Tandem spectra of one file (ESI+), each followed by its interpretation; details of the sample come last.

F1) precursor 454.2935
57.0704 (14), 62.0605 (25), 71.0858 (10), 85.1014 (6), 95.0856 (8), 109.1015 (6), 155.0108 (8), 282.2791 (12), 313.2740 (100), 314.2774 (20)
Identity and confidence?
Level 3: LPE 16:0 | C21H44NO7P | [M+H]+. Elutes at 5.3 min.
Fragment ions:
  313.2740 = C19H37O3+
  282.2791 = C18H36NO+
  155.0108 = C3H8O5P+
  109.1015 = C8H13+
  95.0856 = C7H11+
  85.1014 = C6H13+
  71.0858 = C5H11+
  62.0605 = C2H8NO+
  57.0704 = C4H9+

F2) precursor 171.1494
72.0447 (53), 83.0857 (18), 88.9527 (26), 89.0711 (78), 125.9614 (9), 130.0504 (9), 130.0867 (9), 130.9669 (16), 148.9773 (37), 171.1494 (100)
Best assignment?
The ion is C9H19N2O+. Confidence 0.96. Elutes at 3.6 min.
Structure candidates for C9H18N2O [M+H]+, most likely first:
  3-Cyclohexyl-1,1-dimethylurea, CN(C)C(=O)NC1CCCCC1 (38%)
  other (62%)
Fragment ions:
  171.1494 = C9H19N2O+ precursor
  89.0711 = C3H9N2O+ loss of C6H10
  83.0857 = C6H11+ loss of C3H8N2O
  72.0447 = C3H6NO+ loss of C6H13N

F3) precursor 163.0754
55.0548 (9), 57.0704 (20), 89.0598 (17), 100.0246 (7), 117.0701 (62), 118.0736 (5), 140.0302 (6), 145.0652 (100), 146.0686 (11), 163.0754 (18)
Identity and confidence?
C10H11O2+; most likely C10H10O2 as [M+H]+. No structure assigned. Confidence 0.95. Elutes at 3.5 min.
Fragment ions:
  163.0754 = C10H11O2+ precursor
  145.0652 = C10H9O+ loss of H2O
  117.0701 = C9H9+ loss of CH2O2
  55.0548 = C4H7+

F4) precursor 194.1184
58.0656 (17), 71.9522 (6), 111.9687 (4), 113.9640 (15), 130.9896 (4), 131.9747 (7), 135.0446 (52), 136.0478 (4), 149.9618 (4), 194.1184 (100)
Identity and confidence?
The ion is C11H16NO2+. Confidence 0.92. Elutes at 4.6 min.
Structure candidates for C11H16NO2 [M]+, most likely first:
  (4-carboxyphenyl)methyl-trimethylazanium, C[N+](C)(C)Cc1ccc(C(=O)O)cc1 (22%)
  (3-carboxyphenyl)methyl-trimethylazanium, C[N+](C)(C)Cc1cccc(C(=O)O)c1 (6%)
  other (72%)
Fragment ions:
  194.1184 = C11H16NO2+ precursor
  135.0446 = C8H7O2+ loss of C3H9N
  58.0656 = C3H8N+

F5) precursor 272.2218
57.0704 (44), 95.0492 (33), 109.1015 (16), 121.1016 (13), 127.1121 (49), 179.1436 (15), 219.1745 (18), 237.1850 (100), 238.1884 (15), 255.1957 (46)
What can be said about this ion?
The ion is C15H30NO3+. Confidence 1.00. Elutes at 5.0 min.
Fragment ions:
  255.1957 = C15H27O3+ loss of NH3
  237.1850 = C15H25O2+ loss of H2O + NH3
  219.1745 = C15H23O+ loss of 2 H2O + NH3
  179.1436 = C12H19O+ loss of C3H11NO2
  127.1121 = C8H15O+
  121.1016 = C9H13+
  109.1015 = C8H13+
  95.0492 = C6H7O+
  57.0704 = C4H9+

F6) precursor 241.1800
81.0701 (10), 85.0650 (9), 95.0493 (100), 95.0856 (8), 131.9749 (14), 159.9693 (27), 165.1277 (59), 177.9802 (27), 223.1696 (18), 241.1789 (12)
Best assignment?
The ion is C14H25O3+. Confidence 0.98. Elutes at 4.6 min.
Fragment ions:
  241.1789 = C14H25O3+ precursor
  223.1696 = C14H23O2+ loss of H2O
  165.1277 = C11H17O+ loss of C3H8O2
  95.0856 = C7H11+
  95.0493 = C6H7O+
  85.0650 = C5H9O+
  81.0701 = C6H9+

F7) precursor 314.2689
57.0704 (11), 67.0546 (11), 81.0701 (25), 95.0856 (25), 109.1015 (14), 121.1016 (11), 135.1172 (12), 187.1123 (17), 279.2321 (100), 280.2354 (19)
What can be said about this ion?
The ion is C18H36NO3+. Confidence 1.00. Elutes at 5.1 min.
Fragment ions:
  279.2321 = C18H31O2+ loss of H2O + NH3
  135.1172 = C10H15+
  121.1016 = C9H13+
  109.1015 = C8H13+
  95.0856 = C7H11+
  81.0701 = C6H9+
  67.0546 = C5H7+
  57.0704 = C4H9+

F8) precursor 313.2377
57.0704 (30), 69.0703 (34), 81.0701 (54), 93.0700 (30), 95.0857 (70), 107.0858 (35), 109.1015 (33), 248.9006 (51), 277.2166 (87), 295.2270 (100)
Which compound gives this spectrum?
The ion is C18H33O4+. Confidence 1.00. Elutes at 4.9 min.
Fragment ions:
  295.2270 = C18H31O3+ loss of H2O
  277.2166 = C18H29O2+ loss of 2 H2O
  109.1015 = C8H13+
  107.0858 = C8H11+
  95.0857 = C7H11+
  93.0700 = C7H9+
  81.0701 = C6H9+
  69.0703 = C5H9+
  57.0704 = C4H9+

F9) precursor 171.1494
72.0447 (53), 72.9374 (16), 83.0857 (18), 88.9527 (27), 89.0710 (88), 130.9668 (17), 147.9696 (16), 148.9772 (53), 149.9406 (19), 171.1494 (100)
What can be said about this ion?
The ion is C9H19N2O+. Confidence 0.96. Elutes at 4.7 min.
Structure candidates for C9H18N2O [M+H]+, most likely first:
  3-Cyclohexyl-1,1-dimethylurea, CN(C)C(=O)NC1CCCCC1 (38%)
  other (62%)
Fragment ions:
  171.1494 = C9H19N2O+ precursor
  89.0710 = C3H9N2O+ loss of C6H10
  83.0857 = C6H11+ loss of C3H8N2O
  72.0447 = C3H6NO+ loss of C6H13N

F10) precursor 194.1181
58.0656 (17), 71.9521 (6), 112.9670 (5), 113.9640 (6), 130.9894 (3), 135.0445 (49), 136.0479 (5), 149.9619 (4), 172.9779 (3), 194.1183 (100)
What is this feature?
C11H16NO2+; most likely C11H15NO2 as [M+H]+. No structure assigned. Confidence 0.91. Elutes at 3.8 min.
Structure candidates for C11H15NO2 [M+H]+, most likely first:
  Butyl 4-aminobenzoate, CCCCOC(=O)c1ccc(N)cc1 (18%)
  other (82%)
Fragment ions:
  194.1183 = C11H16NO2+ precursor
  135.0445 = C8H7O2+ loss of C3H9N
  58.0656 = C3H8N+

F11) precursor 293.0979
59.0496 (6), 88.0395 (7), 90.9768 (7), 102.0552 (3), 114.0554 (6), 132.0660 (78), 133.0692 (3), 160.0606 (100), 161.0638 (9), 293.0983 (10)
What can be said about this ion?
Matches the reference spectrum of EDTA. Formula C10H16N2O8, ion [M+H]+, structure O=C(O)CN(CCN(CC(=O)O)CC(=O)O)CC(=O)O. Class: Carboxylic acids and derivatives. Elutes at 3.8 min.
Fragment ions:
  293.0983 = C10H17N2O8+ precursor
  160.0606 = C6H10NO4+ (piece *CCN(CC(=O)O)CC(=O)O)
  132.0660 = C5H10NO3+
  114.0554 = C5H8NO2+
  102.0552 = C4H8NO2+
  88.0395 = C3H6NO2+

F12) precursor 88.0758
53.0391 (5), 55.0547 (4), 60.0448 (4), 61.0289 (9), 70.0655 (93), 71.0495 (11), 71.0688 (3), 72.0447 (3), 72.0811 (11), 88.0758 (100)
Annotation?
The ion is C4H10NO+. Confidence 1.00. Elutes at 3.6 min.
Fragment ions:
  88.0758 = C4H10NO+ precursor
  71.0495 = C4H7O+ loss of NH3
  70.0655 = C4H8N+ loss of H2O
  60.0448 = C2H6NO+ loss of C2H4
  53.0391 = C4H5+ loss of H2O + NH3

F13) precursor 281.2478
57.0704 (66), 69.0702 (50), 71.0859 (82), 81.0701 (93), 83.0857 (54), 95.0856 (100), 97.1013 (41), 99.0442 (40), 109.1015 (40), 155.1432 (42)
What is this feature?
The ion is C18H33O2+. Confidence 1.00. Elutes at 5.2 min.
Structure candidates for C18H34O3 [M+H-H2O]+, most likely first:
  10-Oxooctadecanoic acid, CCCCCCCCC(=O)CCCCCCCCC(=O)O (30%)
  FA 18:1+1O, CCCCCCCCC1OC1CCCCCCCC(=O)O (3%)
  other (67%)
Fragment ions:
  155.1432 = C10H19O+
  109.1015 = C8H13+
  99.0442 = C5H7O2+
  97.1013 = C7H13+
  95.0856 = C7H11+
  83.0857 = C6H11+
  81.0701 = C6H9+
  71.0859 = C5H11+
  69.0702 = C5H9+
  57.0704 = C4H9+

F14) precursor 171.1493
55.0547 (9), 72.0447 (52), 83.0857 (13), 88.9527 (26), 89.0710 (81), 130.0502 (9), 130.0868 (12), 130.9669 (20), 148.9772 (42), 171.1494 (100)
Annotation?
The ion is C9H19N2O+. Confidence 0.96. Elutes at 3.8 min.
Structure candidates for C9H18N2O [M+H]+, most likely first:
  3-Cyclohexyl-1,1-dimethylurea, CN(C)C(=O)NC1CCCCC1 (38%)
  other (62%)
Fragment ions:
  171.1494 = C9H19N2O+ precursor
  89.0710 = C3H9N2O+ loss of C6H10
  83.0857 = C6H11+ loss of C3H8N2O
  72.0447 = C3H6NO+ loss of C6H13N
  55.0547 = C4H7+

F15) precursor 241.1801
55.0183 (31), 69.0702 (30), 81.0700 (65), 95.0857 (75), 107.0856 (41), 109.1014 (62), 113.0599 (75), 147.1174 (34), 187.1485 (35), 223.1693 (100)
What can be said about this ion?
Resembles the [M+H]+ spectrum of FA 18:2;O (m/z 297.2424); the precursor differs by -C4H8. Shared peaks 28, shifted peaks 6. That gives C14H24O3 ([M+H]+). The link is tentative. Elutes at 4.1 min.
Fragment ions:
  223.1693 = C14H23O2+ loss of H2O
  187.1485 = C14H19+ loss of 3 H2O
  147.1174 = C11H15+ loss of C3H10O3
  109.1014 = C8H13+
  107.0856 = C8H11+
  95.0857 = C7H11+
  81.0700 = C6H9+
  69.0702 = C5H9+
  55.0183 = C3H3O+

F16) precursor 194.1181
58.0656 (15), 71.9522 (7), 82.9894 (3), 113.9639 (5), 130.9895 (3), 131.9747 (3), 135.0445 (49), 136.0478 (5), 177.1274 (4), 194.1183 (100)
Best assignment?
C11H16NO2+; most likely C11H15NO2 as [M+H]+. No structure assigned. Confidence 0.90. Elutes at 4.0 min.
Fragment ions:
  194.1183 = C11H16NO2+ precursor
  135.0445 = C8H7O2+ loss of C3H9N
  58.0656 = C3H8N+

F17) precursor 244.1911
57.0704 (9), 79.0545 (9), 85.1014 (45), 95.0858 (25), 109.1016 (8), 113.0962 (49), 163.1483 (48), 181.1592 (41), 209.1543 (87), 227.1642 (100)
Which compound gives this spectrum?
C13H26NO3+; most likely C13H22O3 as [M+NH4]+. No structure assigned. Confidence 0.94. Elutes at 4.6 min.
Fragment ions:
  227.1642 = C13H23O3+ loss of NH3
  209.1543 = C13H21O2+ loss of H2O + NH3
  181.1592 = C12H21O+ loss of CH5NO2
  163.1483 = C12H19+ loss of CH7NO3
  113.0962 = C7H13O+
  109.1016 = C8H13+
  95.0858 = C7H11+
  85.1014 = C6H13+
  79.0545 = C6H7+
  57.0704 = C4H9+

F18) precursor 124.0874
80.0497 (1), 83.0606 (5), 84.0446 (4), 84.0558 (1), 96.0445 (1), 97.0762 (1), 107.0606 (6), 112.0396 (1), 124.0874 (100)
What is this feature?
The ion is C6H10N3+. Class: Diazines. Confidence 1.00. Elutes at 5.1 min.
Fragment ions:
  124.0874 = C6H10N3+ precursor
  107.0606 = C6H7N2+ loss of NH3
  97.0762 = C5H9N2+ loss of HCN
  84.0558 = C3H6N3+ loss of C3H4
  83.0606 = C4H7N2+ loss of C2H3N
  80.0497 = C5H6N+ loss of CH4N2

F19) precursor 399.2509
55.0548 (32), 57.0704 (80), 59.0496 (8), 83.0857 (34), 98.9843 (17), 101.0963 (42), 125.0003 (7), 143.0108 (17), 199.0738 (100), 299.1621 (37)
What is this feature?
C18H39O7P, seen as [M+H]+; assigned to Tri(butoxyethyl)phosphate, CCCCOCCOP(=O)(OCCOCCCC)OCCOCCCC. Class: Organic phosphoric acids and derivatives. Confidence 0.97. Elutes at 5.3 min.
Structure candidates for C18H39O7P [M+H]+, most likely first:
  Tri(butoxyethyl)phosphate, CCCCOCCOP(=O)(OCCOCCCC)OCCOCCCC (97%)
  other (3%)
Fragment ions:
  299.1621 = C12H28O6P+ (piece *OP(=O)(OCCOCCCC)OCCOCCCC)
  199.0738 = C6H16O5P+
  143.0108 = C2H8O5P+
  125.0003 = C2H6O4P+
  101.0963 = C6H13O+ (piece *CCOCCCC)
  98.9843 = H4O4P+
  83.0857 = C6H11+
  59.0496 = C3H7O+
  57.0704 = C4H9+ (piece *CCCC)
  55.0548 = C4H7+

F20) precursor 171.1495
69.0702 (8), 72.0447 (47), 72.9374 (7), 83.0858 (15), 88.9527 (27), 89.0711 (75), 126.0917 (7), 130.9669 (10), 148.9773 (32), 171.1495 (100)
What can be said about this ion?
The ion is C9H19N2O+. Confidence 0.96. Elutes at 4.3 min.
Structure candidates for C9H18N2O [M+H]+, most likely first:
  3-Cyclohexyl-1,1-dimethylurea, CN(C)C(=O)NC1CCCCC1 (38%)
  other (62%)
Fragment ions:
  171.1495 = C9H19N2O+ precursor
  126.0917 = C7H12NO+ loss of C2H7N
  89.0711 = C3H9N2O+ loss of C6H10
  83.0858 = C6H11+ loss of C3H8N2O
  72.0447 = C3H6NO+ loss of C6H13N
  69.0702 = C5H9+

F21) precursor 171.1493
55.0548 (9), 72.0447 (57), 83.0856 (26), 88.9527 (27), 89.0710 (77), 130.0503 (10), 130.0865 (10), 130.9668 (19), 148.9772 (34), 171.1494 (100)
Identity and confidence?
The ion is C9H19N2O+. Confidence 0.96. Elutes at 4.0 min.
Structure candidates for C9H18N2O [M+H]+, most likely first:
  3-Cyclohexyl-1,1-dimethylurea, CN(C)C(=O)NC1CCCCC1 (38%)
  other (62%)
Fragment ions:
  171.1494 = C9H19N2O+ precursor
  89.0710 = C3H9N2O+ loss of C6H10
  83.0856 = C6H11+ loss of C3H8N2O
  72.0447 = C3H6NO+ loss of C6H13N
  55.0548 = C4H7+

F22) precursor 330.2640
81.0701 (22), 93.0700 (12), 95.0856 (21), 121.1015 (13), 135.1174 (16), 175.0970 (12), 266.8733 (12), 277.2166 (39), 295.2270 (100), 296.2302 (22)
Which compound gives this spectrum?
C18H36NO4+; most likely C18H32O4 as [M+NH4]+. No structure assigned. Confidence 0.96. Elutes at 4.9 min.
Fragment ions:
  295.2270 = C18H31O3+ loss of H2O + NH3
  277.2166 = C18H29O2+ loss of 2 H2O + NH3
  175.0970 = C8H15O4+
  135.1174 = C10H15+
  121.1015 = C9H13+
  95.0856 = C7H11+
  93.0700 = C7H9+
  81.0701 = C6H9+

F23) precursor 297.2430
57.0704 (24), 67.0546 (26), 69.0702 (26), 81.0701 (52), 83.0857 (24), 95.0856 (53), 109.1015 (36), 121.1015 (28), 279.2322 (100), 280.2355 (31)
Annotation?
The ion is C18H33O3+. Confidence 1.00. Elutes at 5.2 min.
Fragment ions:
  279.2322 = C18H31O2+ loss of H2O
  121.1015 = C9H13+
  109.1015 = C8H13+
  95.0856 = C7H11+
  83.0857 = C6H11+
  81.0701 = C6H9+
  69.0702 = C5H9+
  67.0546 = C5H7+
  57.0704 = C4H9+

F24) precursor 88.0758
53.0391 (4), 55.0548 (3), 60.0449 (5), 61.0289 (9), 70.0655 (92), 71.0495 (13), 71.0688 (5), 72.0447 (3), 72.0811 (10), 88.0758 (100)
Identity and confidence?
C4H10NO+; most likely C4H9NO as [M+H]+. No structure assigned. Confidence 0.92. Elutes at 3.8 min.
Structure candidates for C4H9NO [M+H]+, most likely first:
  Isobutyramide, CC(C)C(N)=O (38%)
  3-aminobutan-2-one, CC(=O)C(C)N (5%)
  other (57%)
Fragment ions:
  88.0758 = C4H10NO+ precursor
  71.0495 = C4H7O+ loss of NH3
  70.0655 = C4H8N+ loss of H2O
  60.0449 = C2H6NO+ loss of C2H4
  53.0391 = C4H5+ loss of H2O + NH3

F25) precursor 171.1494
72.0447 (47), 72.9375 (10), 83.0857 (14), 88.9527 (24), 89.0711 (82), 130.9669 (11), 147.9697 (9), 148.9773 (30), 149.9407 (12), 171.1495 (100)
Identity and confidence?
The ion is C9H19N2O+. Confidence 0.96. Elutes at 4.5 min.
Structure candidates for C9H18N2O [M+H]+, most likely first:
  3-Cyclohexyl-1,1-dimethylurea, CN(C)C(=O)NC1CCCCC1 (38%)
  other (62%)
Fragment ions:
  171.1495 = C9H19N2O+ precursor
  89.0711 = C3H9N2O+ loss of C6H10
  83.0857 = C6H11+ loss of C3H8N2O
  72.0447 = C3H6NO+ loss of C6H13N

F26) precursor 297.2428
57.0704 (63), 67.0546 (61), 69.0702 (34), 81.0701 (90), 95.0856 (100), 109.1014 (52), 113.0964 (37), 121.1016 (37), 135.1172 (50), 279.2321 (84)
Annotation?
The ion is C18H33O3+. Confidence 1.00. Elutes at 4.9 min.
Fragment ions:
  279.2321 = C18H31O2+ loss of H2O
  135.1172 = C10H15+
  121.1016 = C9H13+
  113.0964 = C7H13O+
  109.1014 = C8H13+
  95.0856 = C7H11+
  81.0701 = C6H9+
  69.0702 = C5H9+
  67.0546 = C5H7+
  57.0704 = C4H9+

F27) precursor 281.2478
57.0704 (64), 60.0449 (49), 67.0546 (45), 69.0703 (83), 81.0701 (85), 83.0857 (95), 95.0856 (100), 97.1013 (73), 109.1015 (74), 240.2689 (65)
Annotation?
The ion is C18H33O2+. Confidence 1.00. Elutes at 5.1 min.
Structure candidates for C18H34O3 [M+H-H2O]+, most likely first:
  10-Oxooctadecanoic acid, CCCCCCCCC(=O)CCCCCCCCC(=O)O (30%)
  FA 18:1+1O, CCCCCCCCC1OC1CCCCCCCC(=O)O (3%)
  other (67%)
Fragment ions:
  109.1015 = C8H13+
  97.1013 = C7H13+
  95.0856 = C7H11+
  83.0857 = C6H11+
  81.0701 = C6H9+
  69.0703 = C5H9+
  67.0546 = C5H7+
  57.0704 = C4H9+

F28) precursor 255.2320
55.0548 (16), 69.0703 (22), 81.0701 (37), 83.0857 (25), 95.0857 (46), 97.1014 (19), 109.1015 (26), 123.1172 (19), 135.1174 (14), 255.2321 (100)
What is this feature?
The ion is C16H31O2+. Confidence 1.00. Elutes at 5.3 min.
Fragment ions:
  255.2321 = C16H31O2+ precursor
  135.1174 = C10H15+
  123.1172 = C9H15+
  109.1015 = C8H13+
  97.1014 = C7H13+
  95.0857 = C7H11+
  83.0857 = C6H11+
  81.0701 = C6H9+
  69.0703 = C5H9+
  55.0548 = C4H7+

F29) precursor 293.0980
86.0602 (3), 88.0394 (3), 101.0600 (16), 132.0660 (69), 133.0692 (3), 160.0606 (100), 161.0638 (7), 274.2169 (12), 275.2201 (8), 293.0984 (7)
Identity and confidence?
[M+H]+, C10H16N2O8, O=C(O)CN(CCN(CC(=O)O)CC(=O)O)CC(=O)O, EDTA [level 2]. Elutes at 3.6 min.
Fragment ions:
  293.0984 = C10H17N2O8+ precursor
  160.0606 = C6H10NO4+ (piece *CCN(CC(=O)O)CC(=O)O)
  132.0660 = C5H10NO3+
  88.0394 = C3H6NO2+
  86.0602 = C4H8NO+

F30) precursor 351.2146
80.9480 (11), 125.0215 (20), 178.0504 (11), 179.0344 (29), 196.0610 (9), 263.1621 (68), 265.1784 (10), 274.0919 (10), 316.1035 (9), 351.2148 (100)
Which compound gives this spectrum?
C18H32NaO5+; most likely C18H32O5 as [M+Na]+. No structure assigned. Confidence 0.96. Elutes at 4.5 min.
Fragment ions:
  351.2148 = C18H32NaO5+ precursor
  265.1784 = C14H26NaO3+ loss of C4H6O2
  263.1621 = C14H24NaO3+ loss of C4H8O2
  125.0215 = C4H6NaO3+

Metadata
Sample origin: Mus musculus
Mass spectrometer: Q Exactive
Sample metadata: time: 10 weeks; material: blood plasma
Title: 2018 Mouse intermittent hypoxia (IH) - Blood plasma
Tags: intermittent hypoxia, Blood plasma
